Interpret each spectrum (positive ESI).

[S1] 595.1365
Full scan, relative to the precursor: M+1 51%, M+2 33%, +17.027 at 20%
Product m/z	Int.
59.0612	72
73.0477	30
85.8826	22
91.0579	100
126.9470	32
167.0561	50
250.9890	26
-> No annotation. Elutes at 2.9 min.

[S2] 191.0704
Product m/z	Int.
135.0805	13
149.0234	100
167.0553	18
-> Ion formula C11H11O3+; adduct and structure open. Estimated probability 0.99. Elutes at 3.0 min.
Assigned peaks: 135.0805 C9H11O+ loss of C2O2; 149.0234 C8H5O3+ loss of C3H6
Possible structures for C11H12O4 [M+H-H2O]+ (probability): 2-propoxycarbonylbenzoic acid, CCCOC(=O)c1ccccc1C(=O)O: 0.40; something else: 0.60

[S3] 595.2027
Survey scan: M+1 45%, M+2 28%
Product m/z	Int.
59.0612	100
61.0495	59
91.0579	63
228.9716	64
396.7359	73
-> No confident match or formula. Elutes at 3.0 min.

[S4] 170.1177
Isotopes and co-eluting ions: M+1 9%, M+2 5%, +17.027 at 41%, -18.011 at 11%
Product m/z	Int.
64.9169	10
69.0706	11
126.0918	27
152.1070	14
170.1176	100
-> Ion formula C9H16NO2+; adduct and structure open. Estimated probability 0.98. Elutes at 3.0 min.
Assigned peaks: 69.0706 C5H9+ loss of C4H7NO2; 126.0918 C7H12NO+ loss of C2H4O; 152.1070 C9H14NO+ loss of H2O; 170.1176 precursor

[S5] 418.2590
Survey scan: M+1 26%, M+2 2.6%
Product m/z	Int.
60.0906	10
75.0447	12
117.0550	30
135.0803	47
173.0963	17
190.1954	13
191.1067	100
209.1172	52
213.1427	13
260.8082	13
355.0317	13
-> Ion formula C24H36NO5+; adduct and structure open. Estimated probability 1.00. Elutes at 3.0 min.
Assigned peaks: 75.0447 C3H7O2+; 117.0550 C5H9O3+; 135.0803 C9H11O+; 173.0963 C12H13O+; 191.1067 C12H15O2+; 209.1172 C12H17O3+

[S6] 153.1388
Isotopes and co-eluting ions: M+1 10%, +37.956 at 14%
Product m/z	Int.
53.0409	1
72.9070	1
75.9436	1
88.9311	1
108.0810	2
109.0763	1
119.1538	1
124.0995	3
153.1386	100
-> Ion formula C9H17N2+; adduct and structure open. Estimated probability 0.93. Elutes at 3.0 min.
Assigned peaks: 108.0810 C7H10N+ loss of C2H7N; 109.0763 C6H9N2+ loss of C3H8; 153.1386 precursor

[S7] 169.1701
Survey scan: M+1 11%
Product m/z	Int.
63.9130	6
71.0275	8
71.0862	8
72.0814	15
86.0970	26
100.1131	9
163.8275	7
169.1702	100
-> Ion formula C10H21N2+; adduct and structure open. Estimated probability 0.99. Elutes at 3.0 min.
Assigned peaks: 71.0862 C5H11+ loss of C5H10N2; 72.0814 C4H10N+ loss of C6H11N; 86.0970 C5H12N+ loss of C5H9N; 100.1131 C6H14N+ loss of C4H7N; 169.1702 precursor

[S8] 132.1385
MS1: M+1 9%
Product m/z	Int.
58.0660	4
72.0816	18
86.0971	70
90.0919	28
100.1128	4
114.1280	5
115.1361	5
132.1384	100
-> Ion formula C7H18NO+; adduct and structure open. Class: Organonitrogen compounds. Estimated probability 1.00. Elutes at 3.1 min.
Assigned peaks: 58.0660 C3H8N+ loss of C4H10O; 72.0816 C4H10N+ loss of C3H8O; 86.0971 C5H12N+ loss of C2H6O; 90.0919 C4H12NO+ loss of C3H6; 100.1128 C6H14N+ loss of CH4O; 114.1280 C7H16N+ loss of H2O; 132.1384 precursor

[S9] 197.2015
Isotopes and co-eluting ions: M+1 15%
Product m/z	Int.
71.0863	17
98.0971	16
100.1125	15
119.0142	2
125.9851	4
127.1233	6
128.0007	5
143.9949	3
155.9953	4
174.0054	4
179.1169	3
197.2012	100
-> Ion formula C12H25N2+; adduct and structure open. Estimated probability 0.99. Elutes at 3.1 min.
Assigned peaks: 71.0863 C5H11+ loss of C7H14N2; 98.0971 C6H12N+ loss of C6H13N; 100.1125 C6H14N+ loss of C6H11N; 127.1233 C7H15N2+ loss of C5H10; 197.2012 precursor

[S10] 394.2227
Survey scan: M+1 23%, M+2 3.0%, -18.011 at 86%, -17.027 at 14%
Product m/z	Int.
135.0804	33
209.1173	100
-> Best structure, with high confidence: Bisphenol A bis(2,3-dihydroxypropyl) ether, CC(C)(c1ccc(OCC(O)CO)cc1)c1ccc(OCC(O)CO)cc1 (C21H28O6, [M+NH4]+). Class: Benzene and substituted derivatives. Estimated probability 0.90. Elutes at 3.1 min.
Assigned peaks: 135.0804 C9H11O+; 209.1173 C12H17O3+ loss of C9H15NO3
Possible structures for C21H28O6 [M+NH4]+ (probability): Bisphenol A bis(2,3-dihydroxypropyl) ether, CC(C)(c1ccc(OCC(O)CO)cc1)c1ccc(OCC(O)CO)cc1: 0.90; something else: 0.10

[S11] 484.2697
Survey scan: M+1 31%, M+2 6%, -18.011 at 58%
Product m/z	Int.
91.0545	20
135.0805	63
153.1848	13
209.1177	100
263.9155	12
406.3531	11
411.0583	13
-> Likely formula C28H34O6 ([M+NH4]+, ion C28H38NO6+). Class: Benzene and substituted derivatives. Estimated probability 0.97. Elutes at 3.2 min.
Assigned peaks: 91.0545 C7H7+; 135.0805 C9H11O+; 209.1177 C12H17O3+
Possible structures for C28H34O6 [M+NH4]+ (probability): CC(C)(c1ccc(OCC(O)CO)cc1)c1ccc(OCC(O)COCc2ccccc2)cc1 (in silico): 0.22; something else: 0.78

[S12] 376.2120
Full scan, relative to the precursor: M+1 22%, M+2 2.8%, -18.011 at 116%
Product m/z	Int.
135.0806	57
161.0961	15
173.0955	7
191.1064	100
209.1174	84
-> [M+NH4]+, C21H26O5, CC(C)(c1ccc(OCC(O)CO)cc1)c1ccc(OCC2CO2)cc1, Bisphenol A (2,3-dihydroxypropyl) glycidyl ether [level 2]. Elutes at 3.2 min.
Assigned peaks: 135.0806 C9H11O+; 161.0961 C11H13O+; 191.1064 C12H15O2+ loss of C9H15NO3; 209.1174 C12H17O3+ loss of C9H13NO2

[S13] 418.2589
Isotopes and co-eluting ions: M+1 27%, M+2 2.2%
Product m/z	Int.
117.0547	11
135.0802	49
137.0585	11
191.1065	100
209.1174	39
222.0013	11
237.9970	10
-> Likely formula C24H32O5 ([M+NH4]+, ion C24H36NO5+). Estimated probability 0.97. Elutes at 3.2 min.
Assigned peaks: 117.0547 C5H9O3+; 135.0802 C9H11O+; 191.1065 C12H15O2+; 209.1174 C12H17O3+
Possible structures for C24H32O5 [M+NH4]+ (probability): CCCOCC(O)COc1ccc(C(C)(C)c2ccc(OCC3CO3)cc2)cc1: 0.27; CC(C)OCC(O)COc1ccc(C(C)(C)c2ccc(OCC3CO3)cc2)cc1 (in silico): 0.16; something else: 0.57

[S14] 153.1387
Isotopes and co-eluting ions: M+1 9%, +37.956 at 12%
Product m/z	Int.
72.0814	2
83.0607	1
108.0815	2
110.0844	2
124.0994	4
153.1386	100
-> Ion formula C9H17N2+; adduct and structure open. Estimated probability 0.99. Elutes at 3.2 min.
Assigned peaks: 72.0814 C4H10N+ loss of C5H7N; 83.0607 C4H7N2+ loss of C5H10; 108.0815 C7H10N+ loss of C2H7N; 153.1386 precursor

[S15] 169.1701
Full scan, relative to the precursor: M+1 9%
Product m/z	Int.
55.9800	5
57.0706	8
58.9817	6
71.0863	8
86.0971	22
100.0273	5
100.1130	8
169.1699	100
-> Ion formula C10H21N2+; adduct and structure open. Estimated probability 0.99. Elutes at 3.2 min.
Assigned peaks: 57.0706 C4H9+ loss of C6H12N2; 71.0863 C5H11+ loss of C5H10N2; 86.0971 C5H12N+ loss of C5H9N; 100.1130 C6H14N+ loss of C4H7N; 169.1699 precursor

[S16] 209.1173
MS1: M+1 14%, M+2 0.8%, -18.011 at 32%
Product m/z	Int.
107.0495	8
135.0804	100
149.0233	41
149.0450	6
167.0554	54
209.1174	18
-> Ion formula C12H17O3+; adduct and structure open. Possibly formed in the source. Estimated probability 0.99. Elutes at 3.2 min.
Assigned peaks: 107.0495 C7H7O+ loss of C5H10O2; 135.0804 C9H11O+ loss of C3H6O2; 209.1174 precursor

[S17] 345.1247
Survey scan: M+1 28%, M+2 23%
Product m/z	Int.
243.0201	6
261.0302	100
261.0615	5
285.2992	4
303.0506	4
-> Unknown. Elutes at 3.2 min.

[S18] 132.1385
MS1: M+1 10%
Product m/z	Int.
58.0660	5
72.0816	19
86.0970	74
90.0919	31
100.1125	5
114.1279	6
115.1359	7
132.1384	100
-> Ion formula C7H18NO+; adduct and structure open. Estimated probability 1.00. Elutes at 3.2 min.
Assigned peaks: 58.0660 C3H8N+ loss of C4H10O; 72.0816 C4H10N+ loss of C3H8O; 86.0970 C5H12N+ loss of C2H6O; 90.0919 C4H12NO+ loss of C3H6; 100.1125 C6H14N+ loss of CH4O; 114.1279 C7H16N+ loss of H2O; 132.1384 precursor

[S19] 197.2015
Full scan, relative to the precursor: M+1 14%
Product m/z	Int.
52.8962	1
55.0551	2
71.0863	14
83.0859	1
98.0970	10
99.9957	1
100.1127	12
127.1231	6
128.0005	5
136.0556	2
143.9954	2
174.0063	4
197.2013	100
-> Ion formula C12H25N2+; adduct and structure open. Estimated probability 0.99. Elutes at 3.2 min.
Assigned peaks: 55.0551 C4H7+ loss of C8H18N2; 71.0863 C5H11+ loss of C7H14N2; 83.0859 C6H11+ loss of C6H14N2; 98.0970 C6H12N+ loss of C6H13N; 100.1127 C6H14N+ loss of C6H11N; 127.1231 C7H15N2+ loss of C5H10; 197.2013 precursor

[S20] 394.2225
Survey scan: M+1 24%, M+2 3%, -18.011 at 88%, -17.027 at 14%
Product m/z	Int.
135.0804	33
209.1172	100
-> Best structure, with high confidence: Bisphenol A bis(2,3-dihydroxypropyl) ether, CC(C)(c1ccc(OCC(O)CO)cc1)c1ccc(OCC(O)CO)cc1 (C21H28O6, [M+NH4]+). Estimated probability 0.90. Elutes at 3.2 min.
Assigned peaks: 135.0804 C9H11O+; 209.1172 C12H17O3+ loss of C9H15NO3
Possible structures for C21H28O6 [M+NH4]+ (probability): Bisphenol A bis(2,3-dihydroxypropyl) ether, CC(C)(c1ccc(OCC(O)CO)cc1)c1ccc(OCC(O)CO)cc1: 0.90; something else: 0.10

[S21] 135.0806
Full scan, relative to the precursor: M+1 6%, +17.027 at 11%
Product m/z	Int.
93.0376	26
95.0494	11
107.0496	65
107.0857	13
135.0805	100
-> Ion formula C9H11O+; adduct and structure open. Estimated probability 1.00. Elutes at 3.3 min.
Assigned peaks: 95.0494 C6H7O+ loss of C3H4; 107.0496 C7H7O+ loss of C2H4; 107.0857 C8H11+ loss of CO; 135.0805 precursor
Possible structures (probability): 1-phenoxypropan-2-ol, CC(O)COc1ccccc1 as [M+H-H2O]+: 0.15; anol, CC=Cc1ccc(O)cc1 as [M+H]+: 0.05; something else: 0.80

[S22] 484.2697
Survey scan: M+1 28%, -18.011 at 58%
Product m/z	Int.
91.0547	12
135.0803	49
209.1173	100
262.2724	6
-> Likely formula C28H34O6 ([M+NH4]+, ion C28H38NO6+). Class: Benzene and substituted derivatives. Estimated probability 0.99. Elutes at 3.3 min.
Assigned peaks: 91.0547 C7H7+; 135.0803 C9H11O+; 209.1173 C12H17O3+
Possible structures for C28H34O6 [M+NH4]+ (probability): CC(C)(c1ccc(OCC(O)CO)cc1)c1ccc(OCC(O)COCc2ccccc2)cc1 (in silico): 0.22; something else: 0.78

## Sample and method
Sample origin: Homo sapiens
MS platform: Thermo Scientific Q Exactive Orbitrap
Time: 6 months after transplantation
Material: cerebrospinal fluid
Method: lipidomics positive mode
Treatment: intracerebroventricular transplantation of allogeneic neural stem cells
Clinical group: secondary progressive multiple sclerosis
Run details: time group: FU6
Data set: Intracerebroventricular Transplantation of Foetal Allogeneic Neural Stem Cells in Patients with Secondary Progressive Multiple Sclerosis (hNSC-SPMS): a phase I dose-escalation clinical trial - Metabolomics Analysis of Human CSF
